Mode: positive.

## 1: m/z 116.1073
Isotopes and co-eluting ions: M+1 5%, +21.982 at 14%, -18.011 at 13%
69.0675:2 72.0810:100[C4H10N+ (C2H4O lost)] 74.0966:18[C4H12N+ (C2H2O lost)] 74.1006:3 98.0967:21[C6H12N+ (H2O lost)] 116.1070:16[precursor]
Annotation: The ion is C6H14NO+. Elutes at 12.4 min. CE 30.

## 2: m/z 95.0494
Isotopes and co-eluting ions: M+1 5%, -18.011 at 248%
53.0390:6[C4H5+ (C2H2O lost)] 64.9246:2 67.0546:6[C5H7+ (CO lost)] 95.0495:100[precursor]
Annotation: The ion is C6H7O+. Elutes at 12.4 min. CE 30.
Ranked candidates for C6H6O [M+H]+: 2-ethynylbut-3-enal, C#CC(C=C)C=O, p=0.06 | 3-methylpenta-1,2,4-trien-1-one, C=CC(C)=C=C=O, p=0.06 | 2-propa-1,2-dienylcyclopropan-1-one, C=C=CC1CC1=O, p=0.06 | none of these, p=0.82

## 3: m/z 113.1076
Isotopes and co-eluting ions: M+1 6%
53.0391:1 55.0546:1 56.0499:8[C3H6N+ (C3H7N lost)] 58.0655:15[C3H8N+ (C3H5N lost)] 70.0654:100[C4H8N+ (C2H5N lost)] 71.0607:1 71.9292:1 72.0811:6[C4H10N+ (C2H3N lost)] 79.0543:5 81.0573:2 94.0655:1 96.0810:76[C6H10N+ (NH3 lost)] 113.1076:53[precursor]
Annotation: The ion is C6H13N2+. Elutes at 12.3 min. CE 30.

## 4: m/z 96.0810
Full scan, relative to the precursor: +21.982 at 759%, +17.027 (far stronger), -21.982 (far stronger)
57.0431:3 79.0544:4[C6H7+ (NH3 lost)] 81.0575:22 96.0811:100[precursor]
Annotation: The ion is C6H10N+. Elutes at 12.3 min. CE 30.

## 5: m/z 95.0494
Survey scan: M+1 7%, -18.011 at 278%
53.0389:11[C4H5+ (C2H2O lost)] 53.9926:2 67.0545:12[C5H7+ (CO lost)] 95.0494:100[precursor]
Annotation: The ion is C6H7O+. Elutes at 12.3 min. CE 30.
Ranked candidates: 2-ethynylbut-3-enal, C#CC(C=C)C=O as [M+H]+, p=0.13 | 5-Methylfurfuryl alcohol, Cc1ccc(CO)o1 as [M+H-H2O]+, p=0.04 | 3-methylpenta-1,2,4-trien-1-one, C=CC(C)=C=C=O as [M+H]+, p=0.03 | none of these, p=0.80

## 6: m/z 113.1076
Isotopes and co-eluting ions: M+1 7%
55.0545:2 56.0499:4[C3H6N+ (C3H7N lost)] 58.0655:12[C3H8N+ (C3H5N lost)] 70.0653:100[C4H8N+ (C2H5N lost)] 72.0808:6[C4H10N+ (C2H3N lost)] 79.0545:4 81.0574:2 94.0654:2 96.0810:72[C6H10N+ (NH3 lost)] 113.1076:45[precursor]
Annotation: The ion is C6H13N2+. Elutes at 12.4 min. CE 30.

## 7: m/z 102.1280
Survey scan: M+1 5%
58.0655:7[C3H8N+ (C3H8 lost)] 60.0812:10[C3H10N+ (C3H6 lost)] 72.0810:2[C4H10N+ (C2H6 lost)] 74.0966:15[C4H12N+ (C2H4 lost)] 102.1280:100[precursor]
Annotation: The ion is C6H16N+. Likely class: Organonitrogen compounds. Elutes at 12.3 min. CE 30.

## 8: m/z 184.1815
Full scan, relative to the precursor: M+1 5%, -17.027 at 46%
58.0656:1 70.0653:2 72.0810:64[C4H10N+ (C6H12N2 lost)] 96.0809:6[C6H10N+ (C4H12N2 lost)] 113.1077:100[C6H13N2+ (C4H9N lost)] 113.9633:2 132.9749:1 139.1229:5[C8H15N2+ (C2H7N lost)] 141.1391:1 184.1817:6[precursor]
Annotation: The ion is C10H22N3+. Elutes at 12.3 min. CE 30.

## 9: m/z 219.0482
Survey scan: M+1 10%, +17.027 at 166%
53.0390:19[C4H5+ (C8H6O2S lost)] 77.0390:3 81.0334:2 95.0494:64[C6H7O+ (C6H4OS lost)] 99.0144:1 105.0452:21 111.9796:2 141.0009:96[C6H5O2S+ (C6H6 lost)] 172.9326:2 219.0481:100[precursor]
Annotation: Ion C12H11O2S+, likely [M+H]+ of C12H10O2S; structure open. Likely class: Benzene and substituted derivatives. Elutes at 12.2 min. CE 30.
Ranked candidates for C12H10O2S [M+H]+: Diphenylsulfone, O=S(=O)(c1ccccc1)c1ccccc1, p=0.47 | none of these, p=0.53

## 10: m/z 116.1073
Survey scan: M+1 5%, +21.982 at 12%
57.8992:3 70.0652:5[C4H8N+ (C2H6O lost)] 72.0810:100[C4H10N+ (C2H4O lost)] 74.0967:13[C4H12N+ (C2H2O lost)] 98.0967:23[C6H12N+ (H2O lost)] 116.1073:16[precursor]
Annotation: The ion is C6H14NO+. Elutes at 12.3 min. CE 30.

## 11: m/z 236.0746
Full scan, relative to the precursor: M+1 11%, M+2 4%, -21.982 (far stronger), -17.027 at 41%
95.0493:6[C6H7O+ (C6H7NOS lost)] 100.1259:5 141.0007:32[C6H5O2S+ (piece *S(=O)(=O)c1ccccc1)] 219.0484:100[C12H11O2S+ (NH3 lost)]
Annotation: Best structure, with high confidence: Diphenylsulfone, O=S(=O)(c1ccccc1)c1ccccc1 (C12H10O2S, [M+NH4]+). Likely class: Benzene and substituted derivatives. Elutes at 12.4 min. CE 30.
Ranked candidates for C12H10O2S [M+NH4]+: Diphenylsulfone, O=S(=O)(c1ccccc1)c1ccccc1, p=0.95 | none of these, p=0.05

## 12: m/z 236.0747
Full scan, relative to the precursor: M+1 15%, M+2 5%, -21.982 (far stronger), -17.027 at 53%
95.0499:7[C6H7O+ (C6H7NOS lost)] 117.9434:5 136.8835:5 141.0004:23[C6H5O2S+ (piece *S(=O)(=O)c1ccccc1)] 219.0483:100[C12H11O2S+ (NH3 lost)]
Annotation: Best structure, with high confidence: Diphenylsulfone, O=S(=O)(c1ccccc1)c1ccccc1 (C12H10O2S, [M+NH4]+). Likely class: Benzene and substituted derivatives. Elutes at 12.3 min. CE 30.
Ranked candidates for C12H10O2S [M+NH4]+: Diphenylsulfone, O=S(=O)(c1ccccc1)c1ccccc1, p=0.95 | none of these, p=0.05

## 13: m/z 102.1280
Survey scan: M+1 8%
58.0655:6[C3H8N+ (C3H8 lost)] 60.0811:9[C3H10N+ (C3H6 lost)] 72.0809:2[C4H10N+ (C2H6 lost)] 72.9819:1 74.0601:1 74.0966:15[C4H12N+ (C2H4 lost)] 97.0076:1 102.1280:100[precursor]
Annotation: The ion is C6H16N+. Likely class: Organonitrogen compounds. Elutes at 12.4 min. CE 30.

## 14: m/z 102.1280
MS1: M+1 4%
58.0655:7[C3H8N+ (C3H8 lost)] 60.0812:11[C3H10N+ (C3H6 lost)] 72.0810:2[C4H10N+ (C2H6 lost)] 74.0966:16[C4H12N+ (C2H4 lost)] 102.1280:100[precursor]
Annotation: The ion is C6H16N+. Likely class: Organonitrogen compounds. Elutes at 12.3 min. CE 30.

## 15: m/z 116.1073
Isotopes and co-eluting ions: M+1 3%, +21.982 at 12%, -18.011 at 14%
72.0810:100[C4H10N+ (C2H4O lost)] 73.0844:4 74.0966:22[C4H12N+ (C2H2O lost)] 98.0968:28[C6H12N+ (H2O lost)] 105.9497:3 116.1073:21[precursor]
Annotation: The ion is C6H14NO+. Elutes at 12.3 min. CE 30.

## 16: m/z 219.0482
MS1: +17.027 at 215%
53.0390:15[C4H5+ (C8H6O2S lost)] 77.0390:4 95.0494:58[C6H7O+ (C6H4OS lost)] 105.0452:18 113.1037:2 138.0668:1 141.0009:94[C6H5O2S+ (C6H6 lost)] 219.0481:100[precursor]
Annotation: Ion C12H11O2S+, likely [M+H]+ of C12H10O2S; structure open. Likely class: Benzene and substituted derivatives. Elutes at 12.3 min. CE 30.
Ranked candidates for C12H10O2S [M+H]+: Diphenylsulfone, O=S(=O)(c1ccccc1)c1ccccc1, p=0.47 | none of these, p=0.53

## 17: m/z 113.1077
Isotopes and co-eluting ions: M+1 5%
53.0389:2 56.0498:5[C3H6N+ (C3H7N lost)] 58.0655:14[C3H8N+ (C3H5N lost)] 70.0654:100[C4H8N+ (C2H5N lost)] 72.0810:5[C4H10N+ (C2H3N lost)] 79.0544:4 81.0573:2 96.0811:73[C6H10N+ (NH3 lost)] 113.1076:51[precursor]
Annotation: The ion is C6H13N2+. Elutes at 12.3 min. CE 30.

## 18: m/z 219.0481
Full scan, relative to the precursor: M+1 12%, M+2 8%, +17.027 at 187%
53.0390:20[C4H5+ (C8H6O2S lost)] 77.0388:3 95.0494:74[C6H7O+ (C6H4OS lost)] 105.0451:22 127.1077:2 141.0009:95[C6H5O2S+ (C6H6 lost)] 193.9593:1 219.0481:100[precursor]
Annotation: Ion C12H11O2S+, likely [M+H]+ of C12H10O2S; structure open. Likely class: Benzene and substituted derivatives. Elutes at 12.4 min. CE 30.
Ranked candidates for C12H10O2S [M+H]+: Diphenylsulfone, O=S(=O)(c1ccccc1)c1ccccc1, p=0.47 | none of these, p=0.53

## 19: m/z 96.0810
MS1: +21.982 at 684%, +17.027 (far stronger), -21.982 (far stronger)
79.0544:6[C6H7+ (NH3 lost)] 81.0574:22 96.0811:100[precursor]
Annotation: Ion C6H10N+, likely [M+H]+ of C6H9N; structure open. Elutes at 12.2 min. CE 30.
Ranked candidates for C6H9N [M+H]+: 2,5-Dimethyl-1H-pyrrole, Cc1ccc(C)[nH]1, p=0.47 | 2,4-dimethyl-1H-pyrrole, Cc1c[nH]c(C)c1, p=0.06 | 2,3-dimethyl-1H-pyrrole, Cc1cc[nH]c1C, p=0.05 | 3,4-dimethyl-1H-pyrrole, Cc1c[nH]cc1C, p=0.03 | none of these, p=0.39

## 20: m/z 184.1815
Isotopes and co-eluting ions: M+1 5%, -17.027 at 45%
58.0656:1 70.0655:4 72.0810:63[C4H10N+ (C6H12N2 lost)] 96.0808:6[C6H10N+ (C4H12N2 lost)] 98.0964:2 113.1076:100[C6H13N2+ (C4H9N lost)] 113.9636:2 114.9659:2 132.9763:2 139.1232:6[C8H15N2+ (C2H7N lost)] 141.1391:2 184.1827:7[precursor]
Annotation: The ion is C10H22N3+. Elutes at 12.3 min. CE 30.

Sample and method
Instrument: Thermo Q Exactive Plus Orbitrap
Run type: pooled QC
Method: HILIC, positive mode
Sample metadata: material: Jejunum
Study: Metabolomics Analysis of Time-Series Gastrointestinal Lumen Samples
